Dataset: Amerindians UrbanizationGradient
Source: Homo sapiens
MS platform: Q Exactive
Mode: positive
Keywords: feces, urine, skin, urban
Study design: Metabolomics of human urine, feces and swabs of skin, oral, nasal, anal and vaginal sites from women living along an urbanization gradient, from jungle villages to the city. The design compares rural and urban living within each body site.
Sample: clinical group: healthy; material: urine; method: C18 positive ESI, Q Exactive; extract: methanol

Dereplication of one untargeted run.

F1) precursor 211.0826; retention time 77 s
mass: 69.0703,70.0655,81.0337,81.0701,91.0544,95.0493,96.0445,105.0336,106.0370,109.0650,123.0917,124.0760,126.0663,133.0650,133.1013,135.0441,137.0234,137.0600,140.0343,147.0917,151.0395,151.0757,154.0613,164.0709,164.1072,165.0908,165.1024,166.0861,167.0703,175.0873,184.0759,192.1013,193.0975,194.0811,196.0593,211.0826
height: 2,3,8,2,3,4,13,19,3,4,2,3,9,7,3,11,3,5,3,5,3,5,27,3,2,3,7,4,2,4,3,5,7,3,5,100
label: C5H9+ loss of C3H2N4O3,C4H8N+ loss of C4H3N3O3,C5H5O+ loss of C3H6N4O2,C6H9+ loss of C2H2N4O3,-,C6H7O+ loss of C2H4N4O2,C5H6NO+ loss of C3H5N3O2,-,-,-,C7H11N2+ loss of CN2O3,C7H10NO+ loss of CHN3O2,C5H8N3O+ loss of C3H3NO2,-,-,-,-,-,C6H6NO3+ loss of C2H5N3,-,-,-,C6H8N3O2+ loss of C2H3NO,-,-,-,-,C7H10N4O+•,-,-,-,-,-,C8H10N4O2+•,C7H8N4O3+•,precursor
Interpretation: Ion formula C8H11N4O3+; adduct and structure open. Confidence 1.00.

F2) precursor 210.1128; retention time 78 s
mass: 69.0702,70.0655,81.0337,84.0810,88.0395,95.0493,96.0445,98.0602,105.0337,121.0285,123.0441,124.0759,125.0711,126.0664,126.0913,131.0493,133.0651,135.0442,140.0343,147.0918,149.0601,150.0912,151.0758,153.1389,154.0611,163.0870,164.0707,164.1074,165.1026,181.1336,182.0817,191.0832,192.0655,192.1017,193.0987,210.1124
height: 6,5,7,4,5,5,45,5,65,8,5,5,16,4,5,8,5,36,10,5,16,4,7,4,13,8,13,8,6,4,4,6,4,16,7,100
label: C5H9+ loss of C6H7NO3,C4H8N+ loss of C7H8O3,C5H5O+ loss of C6H11NO2,C5H10N+ loss of C6H6O3,C3H6NO2+ loss of C8H10O,C6H7O+ loss of C5H9NO2,C5H6NO+ loss of C6H10O2,C5H8NO+ loss of C6H8O2,C7H5O+ loss of C4H11NO2,C7H5O2+ loss of C4H11NO,C7H7O2+ loss of C4H9NO,C7H10NO+ loss of C4H6O2,-,-,C7H12NO+ loss of C4H4O2,C9H7O+ loss of C2H9NO2,C9H9O+ loss of C2H7NO2,C8H7O2+ loss of C3H9NO,C6H6NO3+ loss of C5H10,-,C9H9O2+ loss of C2H7NO,C9H12NO+ loss of C2H4O2,C9H11O2+ loss of C2H5NO,-,-,-,C9H10NO2+ loss of C2H6O,C10H14NO+ loss of CH2O2,-,-,C9H12NO3+ loss of C2H4,-,-,C11H14NO2+ loss of H2O,-,precursor
Interpretation: Ion formula C11H16NO3+; adduct and structure open. Confidence 0.99.

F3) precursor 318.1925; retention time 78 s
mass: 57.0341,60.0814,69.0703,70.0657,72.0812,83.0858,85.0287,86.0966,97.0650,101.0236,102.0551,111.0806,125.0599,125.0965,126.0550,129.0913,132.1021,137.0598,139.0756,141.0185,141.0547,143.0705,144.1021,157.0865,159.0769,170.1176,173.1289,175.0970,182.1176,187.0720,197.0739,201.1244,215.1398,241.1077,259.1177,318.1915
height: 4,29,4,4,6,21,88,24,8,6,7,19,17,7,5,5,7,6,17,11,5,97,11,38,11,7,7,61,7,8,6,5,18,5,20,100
label: C3H5O+,C3H10N+,C5H9+,C4H8N+,C4H10N+,C6H11+,C4H5O2+,C5H12N+,C6H9O+,C4H5O3+,C4H8NO2+,C7H11O+,C7H9O2+ loss of C8H19NO4,C8H13O+ loss of C7H15NO5,C6H8NO2+ loss of C9H20O4,C7H13O2+ loss of C8H15NO4,C6H14NO2+ loss of C9H14O4,C8H9O2+ loss of C7H19NO4,C8H11O2+ loss of C7H17NO4,C6H5O4+ loss of C9H23NO2,C7H9O3+ loss of C8H19NO3,C7H11O3+ loss of C8H17NO3,C7H14NO2+ loss of C8H14O4,C8H13O3+ loss of C7H15NO3,-,C9H16NO2+ loss of C6H12O4,-,C8H15O4+ loss of C7H13NO2,C10H16NO2+ loss of C5H12O4,-,-,-,-,C12H17O5+ loss of C3H11NO,C12H19O6+ loss of C3H9N,precursor
Interpretation: Fragments are those of a acylcarnitine. Mass fits CAR 8:1;O2, C15H27NO6, as [M+H]+.

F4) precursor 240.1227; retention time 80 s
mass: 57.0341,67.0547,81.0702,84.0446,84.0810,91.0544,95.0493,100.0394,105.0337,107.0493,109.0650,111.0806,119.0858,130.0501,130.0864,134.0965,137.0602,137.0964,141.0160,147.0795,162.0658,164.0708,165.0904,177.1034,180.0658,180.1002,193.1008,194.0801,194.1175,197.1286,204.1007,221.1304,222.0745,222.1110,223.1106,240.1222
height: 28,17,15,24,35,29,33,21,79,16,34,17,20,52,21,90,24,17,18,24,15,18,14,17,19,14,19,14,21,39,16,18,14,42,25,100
label: C3H5O+ loss of C9H13NO3,C5H7+ loss of C7H11NO4,C6H9+ loss of C6H9NO4,C4H6NO+ loss of C8H12O3,C5H10N+ loss of C7H8O4,C7H7+ loss of C5H11NO4,C6H7O+ loss of C6H11NO3,C4H6NO2+ loss of C8H12O2,C7H5O+ loss of C5H13NO3,C7H7O+ loss of C5H11NO3,C7H9O+ loss of C5H9NO3,C7H11O+ loss of C5H7NO3,C9H11+ loss of C3H7NO4,C5H8NO3+ loss of C7H10O,C6H12NO2+ loss of C6H6O2,C9H12N+ loss of C3H6O4,C8H9O2+ loss of C4H9NO2,C9H13O+ loss of C3H5NO3,-,-,-,C9H10NO2+ loss of C3H8O2,C10H13O2+ loss of C2H5NO2,-,C9H10NO3+ loss of C3H8O,-,-,-,C11H16NO2+ loss of CH2O2,-,-,-,-,-,-,precursor
Interpretation: Tentative composition C12H18NO4+. Confidence 0.83.

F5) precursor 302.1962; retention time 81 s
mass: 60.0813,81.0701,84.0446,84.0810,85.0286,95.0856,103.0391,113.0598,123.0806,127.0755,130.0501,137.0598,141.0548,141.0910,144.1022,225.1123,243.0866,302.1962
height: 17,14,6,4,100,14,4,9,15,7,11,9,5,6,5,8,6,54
label: C3H10N+,C6H9+,C4H6NO+,C5H10N+,C4H5O2+,C7H11+,C4H7O3+ loss of C11H21NO2,C6H9O2+ loss of C9H19NO3,C8H11O+ loss of C7H17NO4,C7H11O2+ loss of C8H17NO3,C5H8NO3+ loss of C10H20O2,C8H9O2+ loss of C7H19NO3,C7H9O3+ loss of C8H19NO2,C8H13O2+ loss of C7H15NO3,C7H14NO2+ loss of C8H14O3,C12H17O4+ loss of C3H11NO,-,precursor
Interpretation: [M+H]+ of CAR 8:1;O, C15H27NO5 (rule-based lipid annotation).

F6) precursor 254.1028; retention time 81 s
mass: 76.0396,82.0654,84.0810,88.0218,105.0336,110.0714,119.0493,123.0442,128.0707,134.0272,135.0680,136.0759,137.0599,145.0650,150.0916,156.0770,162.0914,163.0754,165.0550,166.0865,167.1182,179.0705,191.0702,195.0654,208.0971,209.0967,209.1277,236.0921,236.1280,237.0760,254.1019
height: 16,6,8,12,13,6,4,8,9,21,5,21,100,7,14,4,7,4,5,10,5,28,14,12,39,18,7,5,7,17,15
label: C2H6NO2+ loss of C10H10O3,C5H8N+ loss of C7H8O5,C5H10N+ loss of C7H6O5,-,C7H5O+ loss of C5H11NO4,-,C8H7O+ loss of C4H9NO4,C7H7O2+ loss of C5H9NO3,C6H10NO2+ loss of C6H6O3,-,-,C8H10NO+ loss of C4H6O4,C8H9O2+ loss of C4H7NO3,C10H9O+ loss of C2H7NO4,C9H12NO+ loss of C3H4O4,-,C10H12NO+ loss of C2H4O4,C10H11O2+ loss of C2H5NO3,C9H9O3+ loss of C3H7NO2,C9H12NO2+ loss of C3H4O3,-,C10H11O3+ loss of C2H5NO2,C11H11O3+ loss of CH5NO2,C10H11O4+ loss of C2H5NO,C11H14NO3+ loss of CH2O2,-,-,C12H14NO4+ loss of H2O,-,C12H13O5+ loss of NH3,precursor
Interpretation: C12H16NO5+; most likely C12H15NO5 as [M+H]+. No structure assigned. Likely class: Carboxylic acids and derivatives. Confidence 0.94.

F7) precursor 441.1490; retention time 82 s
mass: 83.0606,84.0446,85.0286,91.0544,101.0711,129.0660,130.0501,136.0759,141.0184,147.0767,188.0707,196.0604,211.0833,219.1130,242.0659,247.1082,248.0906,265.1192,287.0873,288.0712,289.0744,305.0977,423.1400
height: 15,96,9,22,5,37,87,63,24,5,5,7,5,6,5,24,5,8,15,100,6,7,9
label: C4H7N2+,C4H6NO+,C4H5O2+,C7H7+,C4H9N2O+,C5H9N2O2+,C5H8NO3+,C8H10NO+,C6H5O4+,C5H11N2O3+,C11H10NO2+,C9H10NO4+,-,C12H15N2O2+,C10H12NO6+ loss of C9H13NO4,C13H15N2O3+ loss of C6H10O7,-,C13H17N2O4+ loss of C6H8O6,C11H15N2O7+ loss of C8H10O3,C11H14NO8+ loss of C8H11NO2,-,C11H17N2O8+ loss of C8H8O2,C19H23N2O9+ loss of H2O
Interpretation: C19H25N2O10+; most likely C19H24N2O10 as [M+H]+. No structure assigned. Likely class: Carboxylic acids and derivatives. Confidence 0.98.
Possible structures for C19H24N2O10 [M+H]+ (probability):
  NC(=O)CCC(NC(=O)Cc1ccccc1)C(=O)OC1OC(C(=O)O)C(O)C(O)C1O (in silico), p=0.13
  not listed, p=0.87

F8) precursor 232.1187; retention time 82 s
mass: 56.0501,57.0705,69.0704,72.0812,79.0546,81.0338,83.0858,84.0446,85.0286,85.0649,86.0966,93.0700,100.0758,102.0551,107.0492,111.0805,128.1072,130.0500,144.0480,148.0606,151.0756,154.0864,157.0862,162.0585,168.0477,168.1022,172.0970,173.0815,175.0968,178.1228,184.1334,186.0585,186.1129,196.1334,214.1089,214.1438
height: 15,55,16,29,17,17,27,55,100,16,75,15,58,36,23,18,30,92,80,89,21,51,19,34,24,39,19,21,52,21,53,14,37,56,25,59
label: C3H6N+ loss of C7H12O5,C4H9+ loss of C6H9NO5,C5H9+ loss of C5H9NO5,C4H10N+ loss of C6H8O5,C6H7+ loss of C4H11NO5,C5H5O+ loss of C5H13NO4,C6H11+ loss of C4H7NO5,C4H6NO+ loss of C6H12O4,C4H5O2+ loss of C6H13NO3,C5H9O+ loss of C5H9NO4,C5H12N+ loss of C5H6O5,C7H9+ loss of C3H9NO5,C5H10NO+ loss of C5H8O4,C4H8NO2+ loss of C6H10O3,C7H7O+ loss of C3H11NO4,C7H11O+ loss of C3H7NO4,C7H14NO+ loss of C3H4O4,C5H8NO3+ loss of C5H10O2,-,C5H10NO4+ loss of C5H8O,C9H11O2+ loss of CH7NO3,C8H12NO2+ loss of C2H6O3,C8H13O3+ loss of C2H5NO2,-,-,C9H14NO2+ loss of CH2O2 + H2O,C8H14NO3+ loss of C2H4O2,C8H13O4+ loss of C2H5NO,C8H15O4+ loss of C2H3NO,-,-,-,C9H16NO3+ loss of CH2O2,-,-,-
Interpretation: C10H18NO5+; most likely C10H17NO5 as [M+H]+. No structure assigned. Likely class: Carboxylic acids and derivatives. Confidence 0.94.
Possible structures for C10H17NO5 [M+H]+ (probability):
  CC(C)CC(=O)NC(CCC(=O)O)C(=O)O, p=0.18
  2-(2-methylbutanoylamino)pentanedioic acid, CCC(C)C(=O)NC(CCC(=O)O)C(=O)O, p=0.10
  not listed, p=0.72

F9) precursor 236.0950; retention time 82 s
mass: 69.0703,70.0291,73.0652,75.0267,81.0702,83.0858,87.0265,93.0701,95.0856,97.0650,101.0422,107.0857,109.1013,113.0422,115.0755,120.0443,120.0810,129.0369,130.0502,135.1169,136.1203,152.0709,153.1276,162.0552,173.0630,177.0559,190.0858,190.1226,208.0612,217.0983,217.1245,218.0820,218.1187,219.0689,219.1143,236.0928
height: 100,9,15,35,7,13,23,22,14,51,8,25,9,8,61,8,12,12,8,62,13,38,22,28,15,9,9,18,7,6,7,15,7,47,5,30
label: C5H9+ loss of C4H9NO4S,C3H4NO+ loss of C6H14O3S,C4H9O+ loss of C5H9NO3S,C3H7S+ loss of C6H11NO4,C6H9+ loss of C3H9NO4S,C6H11+ loss of C3H7NO4S,C4H7S+ loss of C5H11NO4,C7H9+ loss of C2H9NO4S,C7H11+ loss of C2H7NO4S,C6H9O+ loss of C3H9NO3S,C5H9S+ loss of C4H9NO4,C8H11+ loss of CH7NO4S,C8H13+ loss of CH5NO4S,C6H9S+ loss of C3H9NO4,C6H11O2+ loss of C3H7NO2S,C7H6NO+ loss of C2H12O3S,C8H10N+ loss of CH8O4S,C6H9OS+ loss of C3H9NO3,C5H8NO3+ loss of C4H10OS,-,-,C8H10NO2+ loss of CH8O2S,-,-,C8H13O2S+ loss of CH5NO2,-,-,-,-,-,-,-,-,C9H15O4S+ loss of NH3,-,precursor
Interpretation: C9H18NO4S+; most likely C9H17NO4S as [M+H]+. No structure assigned. Likely class: Carboxylic acids and derivatives. Confidence 0.94.
Possible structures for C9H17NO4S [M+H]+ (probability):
  6-(2-amino-2-carboxyethyl)sulfanylhexanoic acid, NC(CSCCCCCC(=O)O)C(=O)O, p=0.36
  not listed, p=0.64

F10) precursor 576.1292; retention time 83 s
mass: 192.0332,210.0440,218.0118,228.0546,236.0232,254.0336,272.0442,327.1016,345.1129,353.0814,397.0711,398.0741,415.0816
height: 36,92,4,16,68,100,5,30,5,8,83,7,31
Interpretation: No confident match or formula.

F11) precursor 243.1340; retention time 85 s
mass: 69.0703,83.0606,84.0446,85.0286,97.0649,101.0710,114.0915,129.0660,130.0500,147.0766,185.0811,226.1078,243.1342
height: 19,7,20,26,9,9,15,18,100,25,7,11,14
label: C5H9+ loss of C6H10N2O4,C4H7N2+ loss of C7H12O4,C4H6NO+ loss of C7H13NO3,C4H5O2+ loss of C7H14N2O2,C6H9O+ loss of C5H10N2O3,C4H9N2O+ loss of C7H10O3,C6H12NO+ loss of C5H7NO3,C5H9N2O2+ loss of C6H10O2,C5H8NO3+ loss of C6H11NO,C5H11N2O3+ loss of C6H8O,C9H13O4+ loss of C2H6N2,C11H16NO4+ loss of NH3,precursor
Interpretation: Ion formula C11H19N2O4+; adduct and structure open. Likely class: Carboxylic acids and derivatives. Confidence 1.00.

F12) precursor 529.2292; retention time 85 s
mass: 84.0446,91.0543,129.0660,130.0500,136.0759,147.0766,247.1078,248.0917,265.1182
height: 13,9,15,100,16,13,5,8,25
label: C4H6NO+,C7H7+,C5H9N2O2+,C5H8NO3+,C8H10NO+,C5H11N2O3+,C13H15N2O3+,C13H14NO4+,C13H17N2O4+
Interpretation: Ion formula C26H33N4O8+; adduct and structure open. Likely class: Carboxylic acids and derivatives. Confidence 1.00.
Possible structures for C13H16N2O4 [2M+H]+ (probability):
  Phenylacetylglutamine, NC(=O)CCC(NC(=O)Cc1ccccc1)C(=O)O, p=0.30
  not listed, p=0.70
